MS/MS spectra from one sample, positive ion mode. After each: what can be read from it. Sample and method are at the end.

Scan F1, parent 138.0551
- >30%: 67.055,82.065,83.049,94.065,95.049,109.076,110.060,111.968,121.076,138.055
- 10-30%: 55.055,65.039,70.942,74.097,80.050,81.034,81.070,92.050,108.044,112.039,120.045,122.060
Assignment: Ion formula C7H8NO2+; adduct and structure open. RT 9.9 min.
Peak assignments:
  138.055 C7H8NO2+ precursor
  120.045 C7H6NO+
  112.039 C5H6NO2+
  110.060 C6H8NO+
  108.044 C6H6NO+
  95.049 C6H7O+
  94.065 C6H8N+
  92.050 C6H6N+
  83.049 C5H7O+
  82.065 C5H8N+
  81.034 C5H5O+
  80.050 C5H6N+
  67.055 C5H7+
  65.039 C5H5+
  55.055 C4H7+

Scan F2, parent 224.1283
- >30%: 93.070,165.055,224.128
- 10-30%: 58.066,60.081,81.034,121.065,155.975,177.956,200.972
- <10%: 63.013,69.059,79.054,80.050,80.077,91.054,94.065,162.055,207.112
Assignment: Ion formula C12H18NO3+; adduct and structure open. RT 9.9 min.
Peak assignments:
  224.128 C12H18NO3+ precursor
  165.055 C9H9O3+
  162.055 C9H8NO2+
  121.065 C8H9O+
  94.065 C6H8N+
  93.070 C7H9+
  91.054 C7H7+
  81.034 C5H5O+
  80.050 C5H6N+
  79.054 C6H7+
  60.081 C3H10N+
  58.066 C3H8N+

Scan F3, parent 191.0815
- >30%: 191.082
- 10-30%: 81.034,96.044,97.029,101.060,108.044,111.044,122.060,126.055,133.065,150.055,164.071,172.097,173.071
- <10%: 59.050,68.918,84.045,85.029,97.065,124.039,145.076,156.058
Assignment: Ion formula C10H11N2O2+; adduct and structure open. RT 9.9 min.
Peak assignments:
  191.082 C10H11N2O2+ precursor
  173.071 C10H9N2O+
  164.071 C9H10NO2+
  150.055 C8H8NO2+
  145.076 C9H9N2+
  133.065 C9H9O+
  126.055 C6H8NO2+
  124.039 C6H6NO2+
  122.060 C7H8NO+
  111.044 C6H7O2+
  108.044 C6H6NO+
  97.065 C6H9O+
  97.029 C5H5O2+
  96.044 C5H6NO+
  85.029 C4H5O2+
  84.045 C4H6NO+
  81.034 C5H5O+
  59.050 C3H7O+

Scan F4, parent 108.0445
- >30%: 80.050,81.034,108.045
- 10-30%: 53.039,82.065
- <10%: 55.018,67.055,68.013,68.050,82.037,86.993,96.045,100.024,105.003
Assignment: Ion formula C6H6NO+; adduct and structure open. RT 10.0 min.
Peak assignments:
  108.045 C6H6NO+ precursor
  81.034 C5H5O+
  80.050 C5H6N+
  68.013 C3H2NO+
  55.018 C3H3O+
  53.039 C4H5+
Structure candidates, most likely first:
  3-amino-4-hydroxycyclohexa-2,5-dien-1-one, NC1=CC(=O)C=CC1O as [M+H-H2O]+ (6%)
  Pyridine-3-carbaldehyde, O=Cc1cccnc1 as [M+H]+ (5%)
  something else (89%)

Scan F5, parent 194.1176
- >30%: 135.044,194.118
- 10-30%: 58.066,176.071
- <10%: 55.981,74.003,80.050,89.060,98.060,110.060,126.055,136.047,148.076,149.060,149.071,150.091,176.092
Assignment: Ion formula C11H16NO2+; adduct and structure open. RT 9.9 min.
Peak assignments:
  194.118 C11H16NO2+ precursor
  150.091 C9H12NO+
  149.060 C9H9O2+
  148.076 C9H10NO+
  135.044 C8H7O2+
  126.055 C6H8NO2+
  110.060 C6H8NO+
  98.060 C5H8NO+
  80.050 C5H6N+
  58.066 C3H8N+
Structure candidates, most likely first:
  (3-carboxyphenyl)methyl-trimethylazanium, C[N+](C)(C)Cc1cccc(C(=O)O)c1 as [M]+ (17%)
  (4-carboxyphenyl)methyl-trimethylazanium, C[N+](C)(C)Cc1ccc(C(=O)O)cc1 as [M]+ (15%)
  1,3-Benzodioxolylbutanamine, CCC(N)Cc1ccc2c(c1)OCO2 as [M+H]+ (8%)
  C[N+](C)(C)Cc1ccc2c(c1)OCO2 as [M]+ (in silico) (3%)
  something else (57%)

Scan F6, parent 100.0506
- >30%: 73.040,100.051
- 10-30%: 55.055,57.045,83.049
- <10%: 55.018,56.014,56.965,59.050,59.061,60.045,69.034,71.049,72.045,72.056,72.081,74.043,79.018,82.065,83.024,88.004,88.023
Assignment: C3H6N3O+; most likely C3H5N3O as [M+H]+. No structure assigned. RT 10.0 min.
Peak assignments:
  100.051 C3H6N3O+ precursor
  83.024 C3H3N2O+
  73.040 C2H5N2O+
  60.045 C2H6NO+
  57.045 C2H5N2+
  56.014 C2H2NO+
Structure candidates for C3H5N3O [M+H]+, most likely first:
  cyanomethylurea, N#CCNC(N)=O (13%)
  5-amino-1H-imidazol-4-ol, Nc1[nH]cnc1O (7%)
  N=C1OC(=N)C1N (in silico) (6%)
  4-amino-1,3-dihydroimidazol-2-one, Nc1c[nH]c(=O)[nH]1 (5%)
  2,5-dihydro-1H-1,3,5-triazin-6-one, O=C1NC=NCN1 (5%)
  something else (64%)

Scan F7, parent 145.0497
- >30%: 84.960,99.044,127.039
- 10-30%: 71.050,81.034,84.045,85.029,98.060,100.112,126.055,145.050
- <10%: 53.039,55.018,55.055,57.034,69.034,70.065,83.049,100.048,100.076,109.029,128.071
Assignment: Ion formula C6H9O4+; adduct and structure open. RT 9.9 min.
Peak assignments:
  145.050 C6H9O4+ precursor
  127.039 C6H7O3+
  109.029 C6H5O2+
  99.044 C5H7O2+
  85.029 C4H5O2+
  83.049 C5H7O+
  81.034 C5H5O+
  71.050 C4H7O+
  69.034 C4H5O+
  57.034 C3H5O+
  55.055 C4H7+
  55.018 C3H3O+
  53.039 C4H5+

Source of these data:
Sample origin: Homo sapiens
Mass spectrometer: Q Exactive
Material: human milk
Accession: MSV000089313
